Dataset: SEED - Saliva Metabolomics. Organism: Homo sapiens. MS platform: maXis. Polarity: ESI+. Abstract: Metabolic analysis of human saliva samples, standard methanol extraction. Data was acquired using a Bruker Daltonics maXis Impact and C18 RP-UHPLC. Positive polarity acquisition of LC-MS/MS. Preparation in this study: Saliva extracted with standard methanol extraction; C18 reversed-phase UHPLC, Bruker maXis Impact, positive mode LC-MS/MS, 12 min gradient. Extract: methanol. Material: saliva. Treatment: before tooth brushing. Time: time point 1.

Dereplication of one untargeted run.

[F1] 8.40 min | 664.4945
picco 109.1015 int. 4 [C8H13+]
picco 268.2648 int. 6 [C17H34NO+]
picco 299.2595 int. 5 [C18H35O3+]
picco 522.5274 int. 13 [C34H68NO2+]
picco 523.4747 int. 100 [C33H63O4+]
picco 524.4774 int. 41
picco 525.4807 int. 6
Call: Fragments are those of a phosphatidylethanolamine. Mass fits PE 30:0, C35H70NO8P, as [M+H]+.

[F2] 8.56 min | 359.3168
picco 65.0398 int. 4
picco 67.0554 int. 5
picco 69.0701 int. 9 [C5H9+]
picco 71.0861 int. 29 [C5H11+]
picco 79.0548 int. 6
picco 81.0709 int. 48 [C6H9+]
picco 83.0869 int. 25
picco 85.1015 int. 49 [C6H13+]
picco 93.0705 int. 6
picco 95.0858 int. 100 [C7H11+]
picco 96.0890 int. 7
picco 97.1008 int. 34 [C7H13+]
picco 103.0756 int. 4 [C5H11O2+]
picco 107.0846 int. 5
picco 109.1017 int. 59 [C8H13+]
picco 111.1182 int. 15
picco 113.1325 int. 4
picco 121.0997 int. 6
picco 123.1176 int. 23 [C9H15+]
picco 137.1332 int. 11 [C10H17+]
picco 151.1481 int. 7 [C11H19+]
picco 207.2091 int. 4
picco 249.2588 int. 5 [C18H33+]
picco 267.2689 int. 26 [C18H35O+ (loss of C3H8O3)]
picco 285.2805 int. 16 [C18H37O2+ (loss of C3H6O2)]
picco 341.3044 int. 62 [C21H41O3+ (loss of H2O)]
picco 342.3079 int. 13
Call: C21H42O4, seen as [M+H]+: MG 18:0. Branching and the place of the chain on the backbone are not determined.

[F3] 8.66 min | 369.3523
picco 81.0709 int. 21 [C6H9+]
picco 83.0859 int. 8 [C6H11+]
picco 93.0708 int. 15 [C7H9+]
picco 95.0861 int. 33 [C7H11+]
picco 97.1011 int. 11 [C7H13+]
picco 105.0704 int. 24 [C8H9+]
picco 107.0866 int. 18 [C8H11+]
picco 109.1016 int. 37 [C8H13+]
picco 119.0856 int. 23 [C9H11+]
picco 121.1016 int. 19 [C9H13+]
picco 123.1178 int. 18 [C9H15+]
picco 131.0863 int. 8 [C10H11+]
picco 133.1013 int. 24 [C10H13+]
picco 135.1171 int. 41 [C10H15+]
picco 137.1323 int. 6 [C10H17+]
picco 145.1014 int. 14 [C11H13+]
picco 147.1169 int. 100 [C11H15+]
picco 148.1211 int. 10
picco 149.1324 int. 16 [C11H17+]
picco 159.1159 int. 12
picco 161.1328 int. 68 [C12H17+]
picco 163.1489 int. 8 [C12H19+]
picco 173.1321 int. 7 [C13H17+]
picco 175.1488 int. 27 [C13H19+]
picco 187.1494 int. 7 [C14H19+]
picco 189.1643 int. 7 [C14H21+]
picco 201.1637 int. 14 [C15H21+]
picco 203.1795 int. 9 [C15H23+]
picco 215.1803 int. 14 [C16H23+]
picco 229.1966 int. 7 [C17H25+]
picco 243.2119 int. 7 [C18H27+]
picco 259.2416 int. 8 [C19H31+]
picco 287.2749 int. 7 [C21H35+ (loss of C6H10)]
picco 296.2968 int. 7
picco 367.3159 int. 10
picco 369.3526 int. 34 [C27H45+ precursor]
Call: Composition C27H45+; not identified further. Class: Steroids and steroid derivatives.

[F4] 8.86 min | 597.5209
picco 70.0658 int. 10 [C4H8N+]
picco 115.0871 int. 100 [C5H11N2O+]
picco 116.0714 int. 13 [C5H10NO2+]
picco 116.0910 int. 7
picco 133.0975 int. 10 [C5H13N2O2+]
picco 141.0669 int. 6 [C6H9N2O2+]
picco 142.9391 int. 9
picco 157.0970 int. 4 [C7H13N2O2+]
picco 159.0779 int. 7
picco 209.1903 int. 13 [C14H25O+]
picco 277.2650 int. 4 [C18H33N2+]
picco 305.2590 int. 16 [C19H33N2O+]
picco 323.2704 int. 64 [C19H35N2O2+]
picco 324.2578 int. 28 [C22H32N2+•]
picco 325.2612 int. 5
picco 341.2814 int. 50 [C19H37N2O3+]
picco 342.2801 int. 12
picco 359.2922 int. 11 [C19H39N2O4+]
picco 371.3284 int. 14 [C21H43N2O3+]
picco 579.5078 int. 8
picco 597.5211 int. 49 [C35H69N2O5+ precursor]
Call: Ion C35H69N2O5+, likely [M+H]+ of C35H68N2O5; structure open. Class: Carboxylic acids and derivatives.
Ranked candidates for C35H68N2O5 [M+H]+: CCCCCCCCCCCCCCCC(=O)OC(CCCCCCCCCCC)CC(=O)NC(CCCN)C(=O)O (in silico), p=0.19 | CCCCCCCCCCCCCCCC(=O)OC(CCCCCC)CCCCCCC(=O)NC(CCCN)C(=O)O, p=0.04 | CCCCCCCCCCCCCCCC(=O)NCCCC(NC(=O)CC(O)CCCCCCCCCCC)C(=O)O (in silico), p=0.03 | something else, p=0.74

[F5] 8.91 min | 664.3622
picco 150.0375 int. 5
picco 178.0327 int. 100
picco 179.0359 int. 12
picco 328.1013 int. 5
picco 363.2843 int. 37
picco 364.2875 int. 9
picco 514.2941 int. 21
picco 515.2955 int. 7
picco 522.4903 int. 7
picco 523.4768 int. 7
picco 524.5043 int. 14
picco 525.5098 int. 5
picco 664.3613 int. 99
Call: Not annotated.

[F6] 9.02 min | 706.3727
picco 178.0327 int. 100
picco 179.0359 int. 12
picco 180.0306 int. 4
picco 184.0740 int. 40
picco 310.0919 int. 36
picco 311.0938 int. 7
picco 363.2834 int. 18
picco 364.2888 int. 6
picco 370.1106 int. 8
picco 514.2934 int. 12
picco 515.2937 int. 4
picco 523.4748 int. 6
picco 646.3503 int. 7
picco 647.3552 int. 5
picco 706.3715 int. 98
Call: Not annotated.

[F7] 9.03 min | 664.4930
picco 211.2070 int. 8 [C14H27O+]
picco 239.2376 int. 6 [C16H31O+]
picco 254.2481 int. 5 [C16H32NO+]
picco 285.2430 int. 4 [C17H33O3+]
picco 522.4886 int. 14 [C33H64NO3+]
picco 523.4741 int. 100 [C33H63O4+]
picco 524.4778 int. 32
picco 525.4801 int. 8
Call: PE 30:0, C35H70NO8P, [M+H]+; phosphatidylethanolamine by its class-specific fragments.

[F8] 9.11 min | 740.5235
picco 184.0742 int. 14 [C5H15NO4P+]
picco 203.1816 int. 6
picco 239.2390 int. 7
picco 313.2751 int. 43 [C19H37O3+]
picco 314.2784 int. 11
picco 330.2799 int. 7 [C22H36NO+]
picco 599.5048 int. 100 [C39H67O4+]
picco 600.5077 int. 43
picco 601.5126 int. 11
Call: Composition C41H75NO8P+; not identified further.
